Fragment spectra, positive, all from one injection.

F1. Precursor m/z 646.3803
71.050:27[C4H7O+] 75.045:4[C3H7O2+] 83.050:9[C5H7O+] 85.029:69[C4H5O2+] 111.044:7[C6H7O2+] 127.039:6[C6H7O3+] 129.055:83[C6H9O3+] 145.050:4[C6H9O4+] 147.065:34[C6H11O4+] 164.092:12[C6H14NO4+] 180.087:4[C6H14NO5+] 255.087:4 257.226:100[C19H29+] 285.221:12[C20H29O+] 303.232:55[C20H31O2+] 309.118:6[C12H21O9+] 326.144:9[C12H24NO9+] 431.279:9
Interpretation: C32H56NO12+; most likely C32H52O12 as [M+NH4]+. No structure assigned. Observed at 5.7 min.

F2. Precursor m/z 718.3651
71.050:25[C4H7O+] 85.029:100[C4H5O2+] 105.019:59[C3H5O4+] 109.029:33[C6H5O2+] 111.044:35[C6H7O2+] 127.039:79[C6H7O3+] 129.055:51[C6H9O3+] 145.050:29[C6H9O4+] 147.065:22[C6H11O4+] 189.039:34[C7H9O6+] 213.039:25[C9H9O6+] 231.050:42[C9H11O7+] 237.076:36[C12H13O5+] 243.211:21[C18H27+] 255.087:24[C12H15O6+] 261.221:25[C18H29O+] 289.216:42[C19H29O2+] 307.227:20[C19H31O3+]
Interpretation: C34H56NO15+; most likely C34H52O15 as [M+NH4]+. No structure assigned. Class: Prenol lipids. Observed at 5.8 min.

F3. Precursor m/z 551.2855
81.071:9[C6H9+] 95.086:15[C7H11+] 99.045:35[C5H7O2+] 127.039:10[C6H7O3+] 161.060:11[C10H9O2+] 161.133:28[C12H17+] 179.143:32[C12H19O+] 184.074:10 185.096:14[C13H13O+] 197.154:12[C12H21O2+] 199.075:15[C13H11O2+] 213.091:41[C14H13O2+] 217.086:17[C13H13O3+] 231.102:33[C14H15O3+] 241.086:47[C15H13O3+] 257.226:11[C19H29+] 259.096:56[C15H15O4+] 277.107:100[C15H17O5+]
Interpretation: Composition C29H43O10+; not identified further. Observed at 5.8 min.

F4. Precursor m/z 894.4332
71.050:9[C4H7O+] 85.029:25[C4H5O2+] 105.019:8[C3H5O4+] 109.029:5[C6H5O2+] 109.102:5[C8H13+] 111.044:6[C6H7O2+] 127.039:16[C6H7O3+] 129.055:18[C6H9O3+] 145.050:7[C6H9O4+] 147.065:6[C6H11O4+] 193.122:13[C12H17O2+] 231.050:9[C9H11O7+] 237.076:4 257.226:48[C19H29+] 275.237:6[C19H31O+] 285.221:8[C20H29O+] 303.232:100[C20H31O2+] 321.242:11[C20H33O3+]
Interpretation: C41H68NO20+; most likely C41H64O20 as [M+NH4]+. No structure assigned. Observed at 5.8 min.

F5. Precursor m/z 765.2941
267.120:7[C12H20NaO5+] 299.089:1 317.099:1 429.173:12[C18H30NaO10+] 481.219:10[C26H34NaO7+] 525.209:1 541.239:3[C28H38NaO9+] 543.220:21[C27H36NaO10+] 585.227:2 603.240:8[C29H40NaO12+] 705.273:35[C33H46NaO15+ loss of C2H4O2] 747.284:3[C35H48NaO16+ loss of H2O] 765.294:100[precursor]
Interpretation: C35H50NaO17+; most likely C35H50O17 as [M+Na]+. No structure assigned. Observed at 5.8 min.

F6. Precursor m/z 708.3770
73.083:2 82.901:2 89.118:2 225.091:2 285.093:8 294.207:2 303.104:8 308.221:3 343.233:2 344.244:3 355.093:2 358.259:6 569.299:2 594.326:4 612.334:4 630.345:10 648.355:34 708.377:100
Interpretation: Unassigned. Observed at 5.8 min.

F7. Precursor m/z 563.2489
99.045:8[C5H7O2+] 107.086:9[C8H11+] 121.102:7[C9H13+] 163.112:23[C11H15O+] 167.107:12[C10H15O2+] 169.086:100[C9H13O3+] 181.122:22[C11H17O2+] 185.117:7[C10H17O3+] 191.107:17[C12H15O2+] 199.075:9[C13H11O2+] 209.117:12[C12H17O3+] 213.091:6[C14H13O2+] 217.086:5[C13H13O3+] 227.128:70[C12H19O4+] 231.102:5[C14H15O3+] 241.086:15[C15H13O3+] 259.097:14[C15H15O4+] 277.107:17[C15H17O5+]
Interpretation: Composition C29H39O11+; not identified further. Observed at 5.9 min.

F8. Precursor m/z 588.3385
85.029:63[C4H5O2+] 87.008:12[C3H3O3+] 97.029:15[C5H5O2+] 105.019:92[C3H5O4+] 109.029:20[C6H5O2+] 127.039:100[C6H7O3+] 145.050:45[C6H9O4+] 159.029:11[C6H7O5+] 173.132:10[C13H17+] 177.127:8[C12H17O+] 187.148:17[C14H19+] 205.159:9[C14H21O+] 231.050:51[C9H11O7+] 249.060:18[C9H13O8+] 269.226:87[C20H29+] 287.237:33[C20H31O+] 517.281:10[C29H41O8+ loss of H9NO3] 535.288:18[C29H43O9+ loss of 2 H2O + NH3]
Interpretation: C29H50NO11+; most likely C29H46O11 as [M+NH4]+. No structure assigned. Class: Prenol lipids. Observed at 5.9 min.

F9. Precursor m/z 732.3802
85.029:73[C4H5O2+] 105.019:59[C3H5O4+] 109.029:23[C6H5O2+] 111.044:32[C6H7O2+] 127.039:73[C6H7O3+] 129.055:46[C6H9O3+] 145.050:32[C6H9O4+] 189.039:32[C7H9O6+] 213.039:24[C9H9O6+] 231.050:38[C9H11O7+] 237.076:41[C12H13O5+] 255.086:31[C12H15O6+] 257.226:100[C19H29+] 303.232:56[C20H31O2+] 315.107:24[C14H19O8+] 341.087:21[C15H17O9+] 359.097:29[C15H19O10+] 377.107:19[C15H21O11+]
Interpretation: C35H58NO15+; most likely C35H54O15 as [M+NH4]+. No structure assigned. Class: Prenol lipids. Observed at 5.9 min.

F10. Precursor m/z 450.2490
166.050:23[C8H8NO3+] 404.243:6[C23H34NO5+ loss of CH2O2] 414.227:6[C24H32NO5+ loss of 2 H2O] 432.238:100[C24H34NO6+ loss of H2O] 450.249:77[precursor]
Interpretation: Composition C24H36NO7+; not identified further. Observed at 5.9 min.

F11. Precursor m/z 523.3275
69.071:49[C5H9+] 81.071:78[C6H9+] 83.086:39[C6H11+] 95.086:90[C7H11+] 107.086:36[C8H11+] 109.102:97[C8H13+] 119.086:28[C9H11+] 121.101:47[C9H13+] 123.117:100[C9H15+] 137.132:33[C10H17+] 149.132:44[C11H17+] 163.149:32[C12H19+] 191.179:34[C14H23+] 308.268:29 383.296:35[C26H39O2+] 401.306:31[C26H41O3+] 487.305:58[C29H43O6+ loss of 2 H2O] 505.315:27[C29H45O7+ loss of H2O]
Interpretation: Tentative composition C29H47O8+. Observed at 5.9 min.

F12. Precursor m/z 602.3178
85.029:4[C4H5O2+] 97.029:3 105.019:5[C3H5O4+] 109.029:5[C6H5O2+] 127.039:9[C6H7O3+] 145.050:5[C6H9O4+] 231.050:7[C9H11O7+] 255.211:28[C19H27+] 273.221:9[C19H29O+] 275.201:3 283.205:3 301.216:100[C20H29O2+] 319.227:26[C20H31O3+]
Interpretation: C29H48NO12+; most likely C29H44O12 as [M+NH4]+. No structure assigned. Observed at 6.0 min.

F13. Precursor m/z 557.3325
69.071:17[C5H9+] 81.071:46[C6H9+] 83.086:17[C6H11+] 85.029:19[C4H5O2+] 95.086:48[C7H11+] 107.086:17[C8H11+] 109.102:47[C8H13+] 121.102:18[C9H13+] 123.117:38[C9H15+] 127.039:36[C6H7O3+] 135.117:25[C10H15+] 137.133:27[C10H17+] 149.133:28[C11H17+] 163.148:19[C12H19+] 273.258:29[C20H33+] 291.268:100[C20H35O+] 309.279:18[C20H37O2+] 557.331:30[precursor]
Interpretation: Composition C29H49O10+; not identified further. Class: Prenol lipids. Observed at 6.0 min.

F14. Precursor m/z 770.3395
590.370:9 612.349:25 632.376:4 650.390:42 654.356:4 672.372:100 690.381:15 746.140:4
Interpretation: Unknown. Observed at 6.0 min.

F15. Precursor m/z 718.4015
71.050:18[C4H7O+] 85.029:68[C4H5O2+] 105.019:54[C3H5O4+] 109.029:21[C6H5O2+] 111.044:22[C6H7O2+] 127.039:55[C6H7O3+] 129.055:36[C6H9O3+] 145.049:22[C6H9O4+] 147.066:15[C6H11O4+] 189.040:20[C7H9O6+] 213.040:17[C9H9O6+] 231.050:28[C9H11O7+] 237.075:27[C12H13O5+] 255.086:16[C12H15O6+] 271.242:100[C20H31+] 315.109:16[C14H19O8+] 359.098:22[C15H19O10+] 377.107:23[C15H21O11+]
Interpretation: C35H60NO14+; most likely C35H56O14 as [M+NH4]+. No structure assigned. Class: Prenol lipids. Observed at 6.0 min.

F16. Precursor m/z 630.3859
71.050:13[C4H7O+] 85.029:40[C4H5O2+] 111.044:4 127.039:4 129.055:37[C6H9O3+] 147.065:21[C6H11O4+] 161.132:5[C12H17+] 164.092:3 173.133:4 175.148:4 177.164:3 189.164:7[C14H21+] 213.163:3 269.226:100[C20H29+] 287.237:58[C20H31O+] 309.117:3
Interpretation: C32H56NO11+; most likely C32H52O11 as [M+NH4]+. No structure assigned. Class: Prenol lipids. Observed at 6.1 min.

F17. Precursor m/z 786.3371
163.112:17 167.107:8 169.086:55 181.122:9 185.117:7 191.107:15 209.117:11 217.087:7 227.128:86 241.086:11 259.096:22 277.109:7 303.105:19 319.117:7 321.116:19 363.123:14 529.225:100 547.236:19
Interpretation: Not annotated. Observed at 6.2 min.

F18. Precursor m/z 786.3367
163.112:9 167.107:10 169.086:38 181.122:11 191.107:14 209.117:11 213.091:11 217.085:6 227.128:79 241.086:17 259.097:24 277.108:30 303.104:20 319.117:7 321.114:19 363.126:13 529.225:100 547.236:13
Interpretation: Unknown. Observed at 6.2 min.

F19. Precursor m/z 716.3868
85.029:29[C4H5O2+] 105.019:26[C3H5O4+] 109.029:7[C6H5O2+] 111.044:13[C6H7O2+] 127.039:25[C6H7O3+] 129.055:9[C6H9O3+] 145.050:10[C6H9O4+] 189.039:11[C7H9O6+] 189.164:8[C14H21+] 213.039:10[C9H9O6+] 231.050:14[C9H11O7+] 237.076:10[C12H13O5+] 255.085:8[C12H15O6+] 269.226:100[C20H29+] 287.237:48[C20H31O+] 341.087:7[C15H17O9+] 359.098:10[C15H19O10+] 377.107:9[C15H21O11+]
Interpretation: C35H58NO14+; most likely C35H54O14 as [M+NH4]+. No structure assigned. Class: Prenol lipids. Observed at 6.4 min.

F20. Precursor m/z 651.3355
164.136:6 331.100:100[C12H20NaO9+] 405.206:6 571.858:8 651.336:88[precursor]
Interpretation: Composition C32H52NaO12+; not identified further. Observed at 6.4 min.

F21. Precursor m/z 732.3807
85.029:49[C4H5O2+] 105.019:34[C3H5O4+] 109.029:19[C6H5O2+] 111.044:22[C6H7O2+] 127.039:46[C6H7O3+] 129.055:23[C6H9O3+] 145.050:16[C6H9O4+] 189.039:18[C7H9O6+] 193.123:15[C12H17O2+] 213.039:16[C9H9O6+] 231.050:23[C9H11O7+] 237.076:28[C12H13O5+] 255.086:19[C12H15O6+] 257.226:38[C19H29+] 303.232:100[C20H31O2+] 315.108:12[C14H19O8+] 321.242:13[C20H33O3+] 359.097:15[C15H19O10+]
Interpretation: C35H58NO15+; most likely C35H54O15 as [M+NH4]+. No structure assigned. Class: Prenol lipids. Observed at 6.5 min.

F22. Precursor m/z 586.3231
85.029:28[C4H5O2+] 87.008:6[C3H3O3+] 97.029:17[C5H5O2+] 105.019:35[C3H5O4+] 109.029:14[C6H5O2+] 127.039:48[C6H7O3+] 145.049:33[C6H9O4+] 159.029:12[C6H7O5+] 161.133:4[C12H17+] 213.039:6[C9H9O6+] 231.050:22[C9H11O7+] 249.061:6[C9H13O8+] 257.226:100[C19H29+] 285.220:5 303.232:18[C20H31O2+] 333.210:5 333.249:6 533.276:13[C29H41O9+ loss of 2 H2O + NH3]
Interpretation: C29H48NO11+; most likely C29H44O11 as [M+NH4]+. No structure assigned. Observed at 6.6 min.

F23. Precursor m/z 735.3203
317.100:2 399.199:19[C18H32NaO8+] 619.873:2 675.183:2 675.299:49[C33H48NaO13+ loss of C2H4O2] 721.836:2 735.320:100[precursor]
Interpretation: Composition C35H52NaO15+; not identified further. Observed at 6.6 min.

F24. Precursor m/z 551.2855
85.029:8[C4H5O2+] 104.107:11 105.019:7[C3H5O4+] 109.065:4 127.039:8[C6H7O3+] 145.050:4 177.164:4[C13H21+] 184.073:12[C9H12O4+•] 185.077:4 187.148:4 189.164:7[C14H21+] 267.211:10[C20H27+] 285.221:34[C20H29O+] 303.232:100[C20H31O2+]
Interpretation: C29H43O10+; most likely C29H42O10 as [M+H]+. No structure assigned. Class: Prenol lipids. Observed at 6.7 min.

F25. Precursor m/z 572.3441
69.071:5[C5H9+] 81.071:5[C6H9+] 83.086:6[C6H11+] 95.086:11[C7H11+] 97.101:5[C7H13+] 105.019:6[C3H5O4+] 109.101:6[C8H13+] 119.086:7[C9H11+] 121.101:5[C9H13+] 125.133:4[C9H17+] 127.039:8[C6H7O3+] 133.101:4[C10H13+] 159.117:6[C12H15+] 161.132:9[C12H17+] 175.148:5[C13H19+] 189.164:6[C14H21+] 215.179:4[C16H23+] 271.242:100[C20H31+]
Interpretation: C29H50NO10+; most likely C29H46O10 as [M+NH4]+. No structure assigned. Class: Prenol lipids. Observed at 6.8 min.

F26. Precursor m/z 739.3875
54.042:3 120.958:4 238.815:5 244.823:4 323.346:5 331.099:27[C12H20NaO9+] 357.206:5[C22H29O4+] 391.800:4 431.276:44[C24H40NaO5+] 726.261:5 739.388:100[precursor]
Interpretation: C36H60NaO14+; most likely C36H60O14 as [M+Na]+. No structure assigned. Observed at 6.8 min.

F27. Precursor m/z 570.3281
85.029:9[C4H5O2+] 105.019:18[C3H5O4+] 109.029:5[C6H5O2+] 127.039:15[C6H7O3+] 145.050:6[C6H9O4+] 231.050:8[C9H11O7+] 269.226:12[C20H29+] 287.237:33[C20H31O+] 305.247:100[C20H33O2+]
Interpretation: C29H48NO10+; most likely C29H44O10 as [M+NH4]+. No structure assigned. Class: Prenol lipids. Observed at 6.9 min.

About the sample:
Species: Stokesia
Instrument: Orbitrap Fusion
Run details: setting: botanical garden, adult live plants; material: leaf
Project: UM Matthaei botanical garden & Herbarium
